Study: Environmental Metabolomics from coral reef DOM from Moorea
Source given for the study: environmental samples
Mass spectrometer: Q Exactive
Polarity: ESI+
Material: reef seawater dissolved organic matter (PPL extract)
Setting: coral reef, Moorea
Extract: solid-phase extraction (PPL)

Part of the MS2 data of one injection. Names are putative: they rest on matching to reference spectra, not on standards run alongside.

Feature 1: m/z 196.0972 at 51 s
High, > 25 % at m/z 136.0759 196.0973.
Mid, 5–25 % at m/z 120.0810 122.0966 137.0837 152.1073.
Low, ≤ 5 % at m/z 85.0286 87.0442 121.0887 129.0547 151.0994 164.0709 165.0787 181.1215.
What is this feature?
Ion formula C10H14NO3+; adduct and structure open. Confidence 0.97.
Assigned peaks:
  196.0973: C10H14NO3+ (precursor)
  164.0709: C9H10NO2+ (CH4O lost)
  152.1073: C9H14NO+ (CO2 lost)
  151.0994: C9H13NO+•
  137.0837: C8H11NO+•
  136.0759: C8H10NO+ (C2H4O2 lost)
  129.0547: C6H9O3+ (C4H5N lost)
  122.0966: C8H12N+ (C2H2O3 lost)
  120.0810: C8H10N+ (C2H4O3 lost)
  87.0442: C4H7O2+
  85.0286: C4H5O2+

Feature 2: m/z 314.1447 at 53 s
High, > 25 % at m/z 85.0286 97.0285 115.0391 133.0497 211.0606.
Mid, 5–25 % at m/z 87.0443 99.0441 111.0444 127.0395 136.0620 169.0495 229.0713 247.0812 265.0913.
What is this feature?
Ion C11H24NO9+, likely [M+NH4]+ of C11H20O9; structure open. Confidence 0.98.
Assigned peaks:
  265.0913: C10H17O8+ (CH7NO lost)
  247.0812: C10H15O7+ (CH9NO2 lost)
  229.0713: C10H13O6+ (CH11NO3 lost)
  211.0606: C10H11O5+
  169.0495: C8H9O4+
  133.0497: C5H9O4+
  127.0395: C6H7O3+
  115.0391: C5H7O3+
  111.0444: C6H7O2+
  99.0441: C5H7O2+
  97.0285: C5H5O2+
  87.0443: C4H7O2+
  85.0286: C4H5O2+

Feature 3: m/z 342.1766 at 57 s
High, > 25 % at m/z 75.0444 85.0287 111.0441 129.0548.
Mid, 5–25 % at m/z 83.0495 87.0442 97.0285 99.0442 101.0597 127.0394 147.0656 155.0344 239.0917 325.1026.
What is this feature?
Ion C13H28NO9+, likely [M+NH4]+ of C13H24O9; structure open. Likely class: Organooxygen compounds. Confidence 0.99.
Assigned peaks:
  239.0917: C12H15O5+
  155.0344: C7H7O4+
  147.0656: C6H11O4+
  129.0548: C6H9O3+
  127.0394: C6H7O3+
  111.0441: C6H7O2+
  101.0597: C5H9O2+
  99.0442: C5H7O2+
  97.0285: C5H5O2+
  87.0442: C4H7O2+
  85.0287: C4H5O2+
  83.0495: C5H7O+
  75.0444: C3H7O2+

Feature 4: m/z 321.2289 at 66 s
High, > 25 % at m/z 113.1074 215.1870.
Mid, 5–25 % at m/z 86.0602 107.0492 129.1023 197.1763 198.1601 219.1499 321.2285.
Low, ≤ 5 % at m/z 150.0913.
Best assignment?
Ion C17H29N4O2+, likely [M+H]+ of C17H28N4O2; structure open. Confidence 0.92.
Assigned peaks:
  321.2285: C17H29N4O2+ (precursor)
  219.1499: C13H19N2O+
  215.1870: C10H23N4O+
  198.1601: C10H20N3O+
  197.1763: C10H21N4+
  129.1023: C6H13N2O+
  113.1074: C6H13N2+
  107.0492: C7H7O+
  86.0602: C4H8NO+

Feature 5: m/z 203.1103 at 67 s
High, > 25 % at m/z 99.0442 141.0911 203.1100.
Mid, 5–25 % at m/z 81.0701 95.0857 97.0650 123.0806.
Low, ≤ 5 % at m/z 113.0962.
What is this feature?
Ion formula probably C10H19O2S+. Confidence 0.82.
Assigned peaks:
  203.1100: C10H19O2S+ (precursor)
  141.0911: C8H13O2+ (C2H6S lost)
  123.0806: C8H11O+ (C2H8OS lost)
  99.0442: C5H7O2+
  97.0650: C6H9O+
  95.0857: C7H11+
  81.0701: C6H9+

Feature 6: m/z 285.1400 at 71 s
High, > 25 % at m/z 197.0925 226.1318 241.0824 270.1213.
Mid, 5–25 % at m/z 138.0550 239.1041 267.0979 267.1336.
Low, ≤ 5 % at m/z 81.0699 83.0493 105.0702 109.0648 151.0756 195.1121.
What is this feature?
Unknown.

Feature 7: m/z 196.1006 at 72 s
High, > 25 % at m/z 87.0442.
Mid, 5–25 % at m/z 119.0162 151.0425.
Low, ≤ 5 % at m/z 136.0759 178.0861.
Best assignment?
Ion C7H18NO3S+; neutral C7H17NO3S, RDBE 0; structure open.
Assigned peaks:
  151.0425: C5H11O3S+ (C2H7N lost)
  119.0162: C4H7O2S+ (C3H11NO lost)
  87.0442: C4H7O2+

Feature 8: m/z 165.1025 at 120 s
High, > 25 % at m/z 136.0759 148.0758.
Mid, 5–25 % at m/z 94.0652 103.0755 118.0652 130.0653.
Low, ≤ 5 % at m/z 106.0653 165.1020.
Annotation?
Ion formula C9H13N2O+; adduct and structure open. Likely class: Organooxygen compounds. Confidence 1.00.
Assigned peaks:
  165.1020: C9H13N2O+ (precursor)
  148.0758: C9H10NO+ (NH3 lost)
  136.0759: C8H10NO+ (CH3N lost)
  130.0653: C9H8N+ (H2O + NH3 lost)
  118.0652: C8H8N+ (CH5NO lost)
  94.0652: C6H8N+ (C3H5NO lost)

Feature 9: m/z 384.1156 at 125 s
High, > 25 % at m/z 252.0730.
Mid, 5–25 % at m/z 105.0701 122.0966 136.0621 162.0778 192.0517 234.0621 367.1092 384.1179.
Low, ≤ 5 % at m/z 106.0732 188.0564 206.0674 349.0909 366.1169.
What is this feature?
Formula C14H17N5O8, ion [M+H]+. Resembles S-N6-succinyladenosine (C1(O)C(O)C(CO)OC1n1cnc2c(NC(CC(=O)O)C(=O)O)ncnc21) but not peak for peak; possibly an isomer.
Assigned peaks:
  384.1179: C14H18N5O8+ (precursor)
  252.0730: C9H10N5O4+
  234.0621: C9H8N5O3+
  206.0674: C8H8N5O2+
  192.0517: C7H6N5O2+
  162.0778: C7H8N5+
  136.0621: C5H6N5+

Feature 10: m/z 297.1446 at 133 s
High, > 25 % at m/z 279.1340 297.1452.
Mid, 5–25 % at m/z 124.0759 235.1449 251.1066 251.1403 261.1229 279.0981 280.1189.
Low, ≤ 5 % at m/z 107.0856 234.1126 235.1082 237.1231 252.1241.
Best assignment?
Ion formula C14H21N2O5+; adduct and structure open. Confidence 0.99.
Assigned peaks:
  297.1452: C14H21N2O5+ (precursor)
  280.1189: C14H18NO5+ (NH3 lost)
  279.1340: C14H19N2O4+ (H2O lost)
  261.1229: C14H17N2O3+ (2 H2O lost)
  252.1241: C13H18NO4+ (CH3NO lost)
  237.1231: C12H17N2O3+ (C2H4O2 lost)
  235.1449: C13H19N2O2+ (CH2O3 lost)
  235.1082: C12H15N2O3+ (C2H6O2 lost)
  234.1126: C13H16NO3+ (CH5NO2 lost)
  124.0759: C7H10NO+
  107.0856: C8H11+

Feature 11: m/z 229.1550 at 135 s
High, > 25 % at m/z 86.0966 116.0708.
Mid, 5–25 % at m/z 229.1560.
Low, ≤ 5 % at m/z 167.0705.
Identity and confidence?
Ion C11H21N2O3+, likely [M+H]+ of C11H20N2O3; structure open. Likely class: Carboxylic acids and derivatives. Confidence 0.99.
Possible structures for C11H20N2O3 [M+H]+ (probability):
  H-Ile-Pro-OH, CCC(C)C(N)C(=O)N1CCCC1C(=O)O 0.17
  Leucylproline, CC(C)CC(N)C(=O)N1CCCC1C(=O)O 0.14
  not listed 0.69
Assigned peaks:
  229.1560: C11H21N2O3+ (precursor)
  116.0708: C5H10NO2+
  86.0966: C5H12N+

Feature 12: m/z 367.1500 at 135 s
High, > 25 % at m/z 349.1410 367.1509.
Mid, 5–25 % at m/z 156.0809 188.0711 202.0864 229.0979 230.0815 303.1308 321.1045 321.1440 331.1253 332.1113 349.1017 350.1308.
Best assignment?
Ion C17H23N2O7+, likely [M+H]+ of C17H22N2O7; structure open. Confidence 0.93.
Assigned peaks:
  367.1509: C17H23N2O7+ (precursor)
  349.1410: C17H21N2O6+ (H2O lost)
  321.1440: C16H21N2O5+ (CH2O2 lost)
  303.1308: C13H21NO7+•
  230.0815: C13H12NO3+
  229.0979: C13H13N2O2+
  202.0864: C12H12NO2+
  188.0711: C11H10NO2+
  156.0809: C11H10N+

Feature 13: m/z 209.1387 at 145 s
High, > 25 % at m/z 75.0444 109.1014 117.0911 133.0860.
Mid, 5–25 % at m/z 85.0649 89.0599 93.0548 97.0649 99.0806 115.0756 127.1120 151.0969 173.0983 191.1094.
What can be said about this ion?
Ion C9H21O5+, likely [M+H]+ of C9H20O5; structure open. Confidence 0.97.
Assigned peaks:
  151.0969: C6H15O4+ (C3H6O lost)
  133.0860: C6H13O3+ (C3H8O2 lost)
  127.1120: C8H15O+ (CH6O4 lost)
  117.0911: C6H13O2+ (C3H8O3 lost)
  115.0756: C6H11O2+ (C3H10O3 lost)
  109.1014: C8H13+
  99.0806: C6H11O+
  97.0649: C6H9O+
  93.0548: C3H9O3+
  89.0599: C4H9O2+
  85.0649: C5H9O+
  75.0444: C3H7O2+

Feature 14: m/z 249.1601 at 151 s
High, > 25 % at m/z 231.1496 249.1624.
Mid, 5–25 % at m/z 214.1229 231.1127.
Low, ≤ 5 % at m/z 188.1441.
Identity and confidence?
Ion C14H21N2O2+, likely [M+H]+ of C14H20N2O2; structure open. Confidence 0.71.
Assigned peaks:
  249.1624: C14H21N2O2+ (precursor)
  231.1496: C14H19N2O+ (H2O lost)
  214.1229: C14H16NO+ (H2O + NH3 lost)
  188.1441: C13H18N+ (CH3NO2 lost)

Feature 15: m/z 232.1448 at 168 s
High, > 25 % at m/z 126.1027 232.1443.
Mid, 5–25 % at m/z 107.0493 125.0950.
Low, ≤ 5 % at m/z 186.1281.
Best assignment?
Ion C13H18N3O+, likely [M+H]+ of C13H17N3O; structure open. Confidence 0.78.
Assigned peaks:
  232.1443: C13H18N3O+ (precursor)
  126.1027: C6H12N3+
  107.0493: C7H7O+

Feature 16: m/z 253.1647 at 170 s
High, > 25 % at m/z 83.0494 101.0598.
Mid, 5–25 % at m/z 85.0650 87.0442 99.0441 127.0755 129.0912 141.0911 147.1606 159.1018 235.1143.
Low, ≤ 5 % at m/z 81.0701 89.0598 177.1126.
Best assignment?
Ion C11H25O6+, likely [M+H]+ of C11H24O6; structure open. Confidence 0.97.
Assigned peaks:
  177.1126: C8H17O4+ (C3H8O2 lost)
  159.1018: C8H15O3+ (C3H10O3 lost)
  141.0911: C8H13O2+
  129.0912: C7H13O2+
  127.0755: C7H11O2+
  101.0598: C5H9O2+
  99.0441: C5H7O2+
  89.0598: C4H9O2+
  87.0442: C4H7O2+
  85.0650: C5H9O+
  83.0494: C5H7O+

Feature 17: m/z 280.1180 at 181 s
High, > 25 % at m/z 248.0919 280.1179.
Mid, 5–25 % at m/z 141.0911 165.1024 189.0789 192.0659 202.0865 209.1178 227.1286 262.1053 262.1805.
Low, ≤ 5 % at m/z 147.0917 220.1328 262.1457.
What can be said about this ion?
Ion formula C14H18NO5+; adduct and structure open. Confidence 1.00.
Assigned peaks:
  280.1179: C14H18NO5+ (precursor)
  248.0919: C13H14NO4+ (CH4O lost)
  209.1178: C12H17O3+ (C2HNO2 lost)
  202.0865: C12H12NO2+ (C2H6O3 lost)
  192.0659: C10H10NO3+ (C4H8O2 lost)
  141.0911: C8H13O2+

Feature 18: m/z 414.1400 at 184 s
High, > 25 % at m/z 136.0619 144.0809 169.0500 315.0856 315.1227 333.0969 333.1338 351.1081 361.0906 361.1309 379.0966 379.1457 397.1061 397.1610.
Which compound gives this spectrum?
Ion formula C18H24NO10+; adduct and structure open. Confidence 0.99.
Assigned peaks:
  351.1081: C17H19O8+ (CH5NO2 lost)
  333.0969: C17H17O7+ (CH7NO3 lost)
  315.0856: C17H15O6+ (CH9NO4 lost)
  169.0500: C8H9O4+

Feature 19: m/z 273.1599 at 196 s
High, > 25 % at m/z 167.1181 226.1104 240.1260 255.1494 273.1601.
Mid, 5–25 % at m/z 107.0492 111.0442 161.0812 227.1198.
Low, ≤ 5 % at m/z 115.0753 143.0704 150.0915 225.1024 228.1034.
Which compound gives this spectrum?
Ion formula probably C16H21N2O2+. Confidence 0.82.
Assigned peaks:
  273.1601: C16H21N2O2+ (precursor)
  255.1494: C16H19N2O+ (H2O lost)
  240.1260: C15H16N2O+•
  226.1104: C14H14N2O+•
  225.1024: C14H13N2O+ (C2H8O lost)
  167.1181: C9H15N2O+
  150.0915: C9H12NO+
  115.0753: C6H11O2+
  111.0442: C6H7O2+
  107.0492: C7H7O+

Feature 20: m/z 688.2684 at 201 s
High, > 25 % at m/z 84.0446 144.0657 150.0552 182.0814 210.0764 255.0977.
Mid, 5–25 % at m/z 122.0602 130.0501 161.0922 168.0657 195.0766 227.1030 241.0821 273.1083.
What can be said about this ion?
Ion C28H42N5O15+, likely [M+H]+ of C28H41N5O15; structure open. Confidence 0.90.
Assigned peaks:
  273.1083: C11H17N2O6+
  255.0977: C11H15N2O5+
  241.0821: C10H13N2O5+
  227.1030: C10H15N2O4+
  210.0764: C10H12NO4+
  195.0766: C9H11N2O3+
  182.0814: C9H12NO3+
  168.0657: C8H10NO3+
  161.0922: C6H13N2O3+
  150.0552: C8H8NO2+
  144.0657: C6H10NO3+
  130.0501: C5H8NO3+
  122.0602: C7H8NO+
  84.0446: C4H6NO+
